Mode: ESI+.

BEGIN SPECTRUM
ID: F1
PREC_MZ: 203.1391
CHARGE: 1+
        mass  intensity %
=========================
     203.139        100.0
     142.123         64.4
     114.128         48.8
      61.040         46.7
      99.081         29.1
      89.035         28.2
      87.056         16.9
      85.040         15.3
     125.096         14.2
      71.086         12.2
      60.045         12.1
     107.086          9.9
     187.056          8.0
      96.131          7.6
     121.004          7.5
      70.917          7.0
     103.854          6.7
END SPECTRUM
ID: Ion formula C9H19N2O3+; adduct and structure open. Retention time: 2.3 min.
Fragment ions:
60.045 = C2H6NO+
71.086 = C5H11+
85.040 = C3H5N2O+
87.056 = C3H7N2O+
89.035 = C2H5N2O2+
99.081 = C6H11O+
107.086 = C8H11+ (CH8N2O3 lost)
114.128 = C7H16N+ (C2H3NO3 lost)
125.096 = C8H13O+ (CH6N2O2 lost)
142.123 = C8H16NO+ (CH3NO2 lost)
203.139 = C9H19N2O3+ (precursor)

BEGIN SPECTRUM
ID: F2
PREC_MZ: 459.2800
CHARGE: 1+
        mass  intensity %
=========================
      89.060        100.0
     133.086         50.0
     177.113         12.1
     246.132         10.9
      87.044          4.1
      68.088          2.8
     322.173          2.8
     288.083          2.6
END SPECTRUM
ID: decaethylene glycol, OCCOCCOCCOCCOCCOCCOCCOCCOCCOCCO; C20H42O11, [M+H]+. No standard was run. Retention time: 2.8 min.
Fragment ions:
87.044 = C4H7O2+
89.060 = C4H9O2+ (piece *CCOCCO)
133.086 = C6H13O3+ (piece *CCOCCOCCO)
177.113 = C8H17O4+ (piece *CCOCCOCCOCCO)
Structure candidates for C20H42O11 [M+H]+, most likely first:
decaethylene glycol, OCCOCCOCCOCCOCCOCCOCCOCCOCCOCCO: 0.91
not listed: 0.09

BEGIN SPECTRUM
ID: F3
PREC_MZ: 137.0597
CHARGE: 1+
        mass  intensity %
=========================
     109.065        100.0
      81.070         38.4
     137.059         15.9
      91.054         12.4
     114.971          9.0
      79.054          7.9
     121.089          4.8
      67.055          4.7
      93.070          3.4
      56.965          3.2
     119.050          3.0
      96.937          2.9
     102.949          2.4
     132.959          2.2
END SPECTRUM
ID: Ion formula C8H9O2+; adduct and structure open. Retention time: 2.8 min.
Fragment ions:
67.055 = C5H7+ (C3H2O2 lost)
79.054 = C6H7+ (C2H2O2 lost)
81.070 = C6H9+ (C2O2 lost)
91.054 = C7H7+ (CH2O2 lost)
109.065 = C7H9O+ (CO lost)
137.059 = C8H9O2+ (precursor)

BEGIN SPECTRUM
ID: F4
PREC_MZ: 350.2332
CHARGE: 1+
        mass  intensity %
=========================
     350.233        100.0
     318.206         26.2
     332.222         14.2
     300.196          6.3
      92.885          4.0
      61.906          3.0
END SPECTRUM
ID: Likely formula C20H31NO4 ([M+H]+, ion C20H32NO4+). Retention time: 3.8 min.
Fragment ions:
300.196 = C19H26NO2+ (CH6O2 lost)
318.206 = C19H28NO3+ (CH4O lost)
332.222 = C20H30NO3+ (H2O lost)
350.233 = C20H32NO4+ (precursor)

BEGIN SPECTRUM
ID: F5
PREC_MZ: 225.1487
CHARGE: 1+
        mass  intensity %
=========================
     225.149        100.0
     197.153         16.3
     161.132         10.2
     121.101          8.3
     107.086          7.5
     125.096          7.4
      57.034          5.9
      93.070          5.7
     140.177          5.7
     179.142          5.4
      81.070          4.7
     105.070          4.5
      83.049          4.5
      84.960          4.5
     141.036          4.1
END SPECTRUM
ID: Ion formula C13H21O3+; adduct and structure open. Retention time: 4.0 min.
Fragment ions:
57.034 = C3H5O+
81.070 = C6H9+
83.049 = C5H7O+
93.070 = C7H9+
105.070 = C8H9+
107.086 = C8H11+
121.101 = C9H13+
125.096 = C8H13O+
161.132 = C12H17+ (CH2O2 + H2O lost)
179.142 = C12H19O+ (CH2O2 lost)
197.153 = C12H21O2+ (CO lost)
225.149 = C13H21O3+ (precursor)

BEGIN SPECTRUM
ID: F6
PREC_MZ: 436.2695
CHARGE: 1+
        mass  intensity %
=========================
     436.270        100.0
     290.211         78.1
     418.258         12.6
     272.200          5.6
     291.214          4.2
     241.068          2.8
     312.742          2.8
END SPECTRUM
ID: Likely formula C24H37NO6 ([M+H]+, ion C24H38NO6+). Retention time: 4.0 min.
Fragment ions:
272.200 = C18H26NO+
290.211 = C18H28NO2+
418.258 = C24H36NO5+ (H2O lost)
436.270 = C24H38NO6+ (precursor)

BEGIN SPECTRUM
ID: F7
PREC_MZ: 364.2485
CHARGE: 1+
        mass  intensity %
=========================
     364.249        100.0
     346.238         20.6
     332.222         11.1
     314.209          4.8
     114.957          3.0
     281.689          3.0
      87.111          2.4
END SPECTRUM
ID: Likely formula C21H33NO4 ([M+H]+, ion C21H34NO4+). Retention time: 4.1 min.
Fragment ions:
332.222 = C20H30NO3+ (CH4O lost)
346.238 = C21H32NO3+ (H2O lost)
364.249 = C21H34NO4+ (precursor)
Structure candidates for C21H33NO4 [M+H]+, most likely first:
CCN1CC2CCC(OC)C34C2CC(C13)C1(O)CC(O)C2CC4C1C2O (in silico): 0.06
COC1CC2(O)C3CC4C5(C)CCC(O)C4(C4CC1C(O)C42)C3N(C)C5 (in silico): 0.05
not listed: 0.89

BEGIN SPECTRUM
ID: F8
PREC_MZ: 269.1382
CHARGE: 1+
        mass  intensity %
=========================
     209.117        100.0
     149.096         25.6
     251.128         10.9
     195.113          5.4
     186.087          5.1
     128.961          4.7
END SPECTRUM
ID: Ion formula C14H21O5+; adduct and structure open. Retention time: 4.4 min.
Fragment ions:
149.096 = C10H13O+
209.117 = C12H17O3+ (C2H4O2 lost)
251.128 = C14H19O4+ (H2O lost)

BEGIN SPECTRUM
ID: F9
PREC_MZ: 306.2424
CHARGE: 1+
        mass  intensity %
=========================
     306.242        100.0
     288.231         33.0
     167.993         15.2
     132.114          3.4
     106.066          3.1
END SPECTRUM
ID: Ion formula C19H32NO2+; adduct and structure open. Retention time: 4.5 min.
Fragment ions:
106.066 = C7H8N+
288.231 = C19H30NO+ (H2O lost)
306.242 = C19H32NO2+ (precursor)

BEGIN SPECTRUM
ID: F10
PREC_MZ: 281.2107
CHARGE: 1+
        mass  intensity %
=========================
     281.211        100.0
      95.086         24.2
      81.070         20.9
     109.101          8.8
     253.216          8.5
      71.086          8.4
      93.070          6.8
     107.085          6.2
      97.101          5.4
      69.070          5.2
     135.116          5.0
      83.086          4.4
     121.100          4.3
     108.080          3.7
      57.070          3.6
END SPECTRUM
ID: Ion formula C17H29O3+; adduct and structure open. Retention time: 5.4 min.
Fragment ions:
57.070 = C4H9+
69.070 = C5H9+
71.086 = C5H11+
81.070 = C6H9+
83.086 = C6H11+
93.070 = C7H9+
95.086 = C7H11+
97.101 = C7H13+
107.085 = C8H11+
109.101 = C8H13+
121.100 = C9H13+
135.116 = C10H15+
253.216 = C16H29O2+ (CO lost)
281.211 = C17H29O3+ (precursor)

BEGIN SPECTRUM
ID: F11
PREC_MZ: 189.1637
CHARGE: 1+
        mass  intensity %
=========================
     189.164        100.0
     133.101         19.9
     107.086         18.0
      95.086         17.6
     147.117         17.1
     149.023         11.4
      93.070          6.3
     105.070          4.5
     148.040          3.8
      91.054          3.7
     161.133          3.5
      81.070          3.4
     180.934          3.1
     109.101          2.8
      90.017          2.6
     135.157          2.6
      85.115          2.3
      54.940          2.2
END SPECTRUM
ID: Ion formula C14H21+; adduct and structure open. Retention time: 5.5 min.
Fragment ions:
81.070 = C6H9+
91.054 = C7H7+ (C7H14 lost)
93.070 = C7H9+ (C7H12 lost)
95.086 = C7H11+ (C7H10 lost)
105.070 = C8H9+ (C6H12 lost)
107.086 = C8H11+ (C6H10 lost)
109.101 = C8H13+ (C6H8 lost)
133.101 = C10H13+ (C4H8 lost)
147.117 = C11H15+ (C3H6 lost)
161.133 = C12H17+ (C2H4 lost)
189.164 = C14H21+ (precursor)

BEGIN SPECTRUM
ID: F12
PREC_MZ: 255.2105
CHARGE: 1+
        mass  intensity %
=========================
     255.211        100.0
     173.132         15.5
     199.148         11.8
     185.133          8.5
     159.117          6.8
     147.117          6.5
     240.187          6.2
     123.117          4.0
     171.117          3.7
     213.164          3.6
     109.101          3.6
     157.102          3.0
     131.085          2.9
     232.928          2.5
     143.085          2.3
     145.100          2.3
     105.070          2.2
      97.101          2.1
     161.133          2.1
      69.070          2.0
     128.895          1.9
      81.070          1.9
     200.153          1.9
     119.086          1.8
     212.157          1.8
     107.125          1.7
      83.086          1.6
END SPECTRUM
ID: Ion formula C19H27+; adduct and structure open. Retention time: 5.5 min.
Fragment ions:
69.070 = C5H9+
81.070 = C6H9+
83.086 = C6H11+
97.101 = C7H13+
105.070 = C8H9+
109.101 = C8H13+
119.086 = C9H11+
123.117 = C9H15+
131.085 = C10H11+
143.085 = C11H11+
147.117 = C11H15+
157.102 = C12H13+ (C7H14 lost)
159.117 = C12H15+ (C7H12 lost)
161.133 = C12H17+ (C7H10 lost)
171.117 = C13H15+ (C6H12 lost)
173.132 = C13H17+ (C6H10 lost)
185.133 = C14H17+ (C5H10 lost)
199.148 = C15H19+ (C4H8 lost)
213.164 = C16H21+ (C3H6 lost)
240.187 = C18H24+•
255.211 = C19H27+ (precursor)

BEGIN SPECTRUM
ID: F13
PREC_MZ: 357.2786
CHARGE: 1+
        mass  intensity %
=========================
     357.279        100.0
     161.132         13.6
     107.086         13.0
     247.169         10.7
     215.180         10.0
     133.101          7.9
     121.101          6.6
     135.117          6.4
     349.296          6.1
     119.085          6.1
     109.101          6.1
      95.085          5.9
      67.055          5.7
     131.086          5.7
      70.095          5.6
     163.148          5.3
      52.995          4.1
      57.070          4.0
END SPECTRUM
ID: Ion formula C24H37O2+; adduct and structure open. Retention time: 5.8 min.
Fragment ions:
57.070 = C4H9+
67.055 = C5H7+
95.085 = C7H11+
107.086 = C8H11+
109.101 = C8H13+
119.085 = C9H11+
121.101 = C9H13+
131.086 = C10H11+
133.101 = C10H13+
135.117 = C10H15+
161.132 = C12H17+
163.148 = C12H19+
215.180 = C16H23+
247.169 = C16H23O2+
357.279 = C24H37O2+ (precursor)

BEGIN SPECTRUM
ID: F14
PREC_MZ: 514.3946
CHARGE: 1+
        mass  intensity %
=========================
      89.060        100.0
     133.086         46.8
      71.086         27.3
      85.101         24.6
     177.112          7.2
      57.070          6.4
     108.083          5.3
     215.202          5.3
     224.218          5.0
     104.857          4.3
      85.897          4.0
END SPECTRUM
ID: Likely formula C25H52O9 ([M+NH4]+, ion C25H56NO9+). Retention time: 5.9 min.
Fragment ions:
57.070 = C4H9+
71.086 = C5H11+
85.101 = C6H13+
89.060 = C4H9O2+
133.086 = C6H13O3+
177.112 = C8H17O4+
Structure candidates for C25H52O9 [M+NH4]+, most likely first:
CCCCCCCCCOCCOCCOCCOCCOCCOCCOCCOCCO: 0.46
CC(C)CCCCCCOCCOCCOCCOCCOCCOCCOCCOCCO (in silico): 0.03
not listed: 0.51

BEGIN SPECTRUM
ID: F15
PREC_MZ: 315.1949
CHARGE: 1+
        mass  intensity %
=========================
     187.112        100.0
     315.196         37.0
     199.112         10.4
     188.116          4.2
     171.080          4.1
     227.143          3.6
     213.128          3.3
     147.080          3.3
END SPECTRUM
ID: [M+H]+ of 1,4a-dimethyl-9-oxo-7-propan-2-yl-3,4,10,10a-tetrahydro-2H-phenanthrene-1-carboxylic acid (C20H26O3); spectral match. CC(C)c1ccc2c(c1)C(=O)CC1C(C)(C(=O)O)CCCC21C. Retention time: 6.1 min.
Fragment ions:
147.080 = C10H11O+
171.080 = C12H11O+
187.112 = C13H15O+
199.112 = C14H15O+
213.128 = C15H17O+
227.143 = C16H19O+ (C4H8O2 lost)
315.196 = C20H27O3+ (precursor)

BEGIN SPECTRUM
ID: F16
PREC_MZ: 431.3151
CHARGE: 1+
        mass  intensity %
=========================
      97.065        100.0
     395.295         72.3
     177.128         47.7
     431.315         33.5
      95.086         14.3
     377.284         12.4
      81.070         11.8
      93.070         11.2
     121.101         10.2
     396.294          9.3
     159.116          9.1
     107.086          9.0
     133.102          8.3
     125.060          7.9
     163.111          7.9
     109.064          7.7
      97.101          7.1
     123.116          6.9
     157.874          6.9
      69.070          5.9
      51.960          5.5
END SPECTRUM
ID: CC(CCCC(C)C1CCC2C3C(O)CC4=CC(=O)CCC4(C)C3CCC12C)C(=O)O; C27H42O4, [M+H]+. No standard was run. Retention time: 6.2 min.
Fragment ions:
69.070 = C5H9+
81.070 = C6H9+
93.070 = C7H9+
95.086 = C7H11+
97.065 = C6H9O+
97.101 = C7H13+
107.086 = C8H11+
109.064 = C7H9O+
121.101 = C9H13+
123.116 = C9H15+
125.060 = C7H9O2+
133.102 = C10H13+
159.116 = C12H15+
163.111 = C11H15O+
177.128 = C12H17O+
377.284 = C27H37O+ (3 H2O lost)
395.295 = C27H39O2+ (2 H2O lost)
431.315 = C27H43O4+ (precursor)
Structure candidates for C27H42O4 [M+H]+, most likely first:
CC(CCCC(C)C1CCC2C3C(O)CC4=CC(=O)CCC4(C)C3CCC12C)C(=O)O: 0.90
not listed: 0.10

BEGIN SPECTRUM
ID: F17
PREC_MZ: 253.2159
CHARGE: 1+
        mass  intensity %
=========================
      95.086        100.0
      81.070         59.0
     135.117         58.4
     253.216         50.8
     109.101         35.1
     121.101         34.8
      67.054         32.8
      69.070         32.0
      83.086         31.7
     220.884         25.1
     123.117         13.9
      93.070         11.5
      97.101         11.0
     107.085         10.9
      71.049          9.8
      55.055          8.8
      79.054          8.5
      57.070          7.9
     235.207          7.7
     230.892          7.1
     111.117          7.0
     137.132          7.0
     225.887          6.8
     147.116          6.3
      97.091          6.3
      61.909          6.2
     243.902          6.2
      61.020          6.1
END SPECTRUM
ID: Ion formula C16H29O2+; adduct and structure open. Class: Fatty Acyls. Retention time: 6.3 min.
Fragment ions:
55.055 = C4H7+
57.070 = C4H9+
67.054 = C5H7+
69.070 = C5H9+
71.049 = C4H7O+
79.054 = C6H7+
81.070 = C6H9+
83.086 = C6H11+
93.070 = C7H9+
95.086 = C7H11+
97.101 = C7H13+
107.085 = C8H11+
109.101 = C8H13+
111.117 = C8H15+
121.101 = C9H13+
123.117 = C9H15+
135.117 = C10H15+
137.132 = C10H17+
235.207 = C16H27O+ (H2O lost)
253.216 = C16H29O2+ (precursor)

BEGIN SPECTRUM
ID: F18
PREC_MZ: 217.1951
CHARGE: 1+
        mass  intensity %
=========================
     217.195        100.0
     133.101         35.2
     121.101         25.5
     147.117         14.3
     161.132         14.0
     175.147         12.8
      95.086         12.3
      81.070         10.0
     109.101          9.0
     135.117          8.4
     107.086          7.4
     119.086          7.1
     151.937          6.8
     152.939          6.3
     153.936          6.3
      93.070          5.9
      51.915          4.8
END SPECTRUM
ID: Ion formula C16H25+; adduct and structure open. Retention time: 6.4 min.
Fragment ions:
81.070 = C6H9+
93.070 = C7H9+
95.086 = C7H11+
107.086 = C8H11+
109.101 = C8H13+
119.086 = C9H11+ (C7H14 lost)
121.101 = C9H13+ (C7H12 lost)
133.101 = C10H13+ (C6H12 lost)
135.117 = C10H15+ (C6H10 lost)
147.117 = C11H15+ (C5H10 lost)
161.132 = C12H17+ (C4H8 lost)
175.147 = C13H19+ (C3H6 lost)
217.195 = C16H25+ (precursor)

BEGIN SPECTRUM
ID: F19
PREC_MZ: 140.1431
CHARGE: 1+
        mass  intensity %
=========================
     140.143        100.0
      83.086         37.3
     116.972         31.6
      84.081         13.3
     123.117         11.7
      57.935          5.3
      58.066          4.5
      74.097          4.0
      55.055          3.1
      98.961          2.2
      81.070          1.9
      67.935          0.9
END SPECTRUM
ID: Likely formula C9H17N ([M+H]+, ion C9H18N+). Retention time: 8.7 min.
Fragment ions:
55.055 = C4H7+ (C5H11N lost)
58.066 = C3H8N+ (C6H10 lost)
74.097 = C4H12N+ (C5H6 lost)
81.070 = C6H9+ (C3H9N lost)
83.086 = C6H11+ (C3H7N lost)
84.081 = C5H10N+ (C4H8 lost)
123.117 = C9H15+ (NH3 lost)
140.143 = C9H18N+ (precursor)
Structure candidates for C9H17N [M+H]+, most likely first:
2,4,4,5,5-pentamethyl-3H-pyrrole, CC1=NC(C)(C)C(C)(C)C1: 0.09
2,2,4,6-tetramethyl-3,4-dihydro-1H-pyridine, CC1=CC(C)CC(C)(C)N1: 0.07
2,6-dimethylhept-5-en-1-imine, CC(C)=CCCC(C)C=N: 0.03
not listed: 0.81

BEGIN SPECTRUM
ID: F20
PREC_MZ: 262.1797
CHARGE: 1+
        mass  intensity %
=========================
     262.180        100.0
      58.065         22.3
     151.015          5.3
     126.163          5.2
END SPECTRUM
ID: Ion formula C16H24NO2+; adduct and structure open. Retention time: 8.8 min.
Fragment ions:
58.065 = C3H8N+
262.180 = C16H24NO2+ (precursor)
Structure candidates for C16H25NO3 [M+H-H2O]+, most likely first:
Axomadol, COc1cccc(C2(O)CC(O)CCC2CN(C)C)c1: 0.30
not listed: 0.70

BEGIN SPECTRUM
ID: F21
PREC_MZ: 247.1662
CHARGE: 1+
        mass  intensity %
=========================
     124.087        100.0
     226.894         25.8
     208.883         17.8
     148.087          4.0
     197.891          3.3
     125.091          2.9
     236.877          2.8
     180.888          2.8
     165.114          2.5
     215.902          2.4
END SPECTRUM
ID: Ion formula C12H19N6+; adduct and structure open. Another ion of the same compound would help confirm this. Retention time: 11.8 min.
Fragment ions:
124.087 = C6H10N3+
148.087 = C8H10N3+ (C4H9N3 lost)

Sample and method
Organism or sample type: Rattus norvegicus
MS platform: Q Exactive
Preparation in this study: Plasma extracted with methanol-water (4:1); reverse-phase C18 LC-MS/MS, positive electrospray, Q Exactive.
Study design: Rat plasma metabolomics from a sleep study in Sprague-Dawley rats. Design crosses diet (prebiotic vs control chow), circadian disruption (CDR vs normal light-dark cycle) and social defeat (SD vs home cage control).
This injection: material: blood plasma; time: day 60; treatment: prebiotic diet; strain: Sprague-Dawley; method: C18 reverse phase, positive mode, Q Exactive; latitude and longitude as deposited: 40.10 N, 102.50 W; light cycle: normal light-dark; extract: methanol-water (4:1)
Dataset: ONR Primary - Rat - plasma
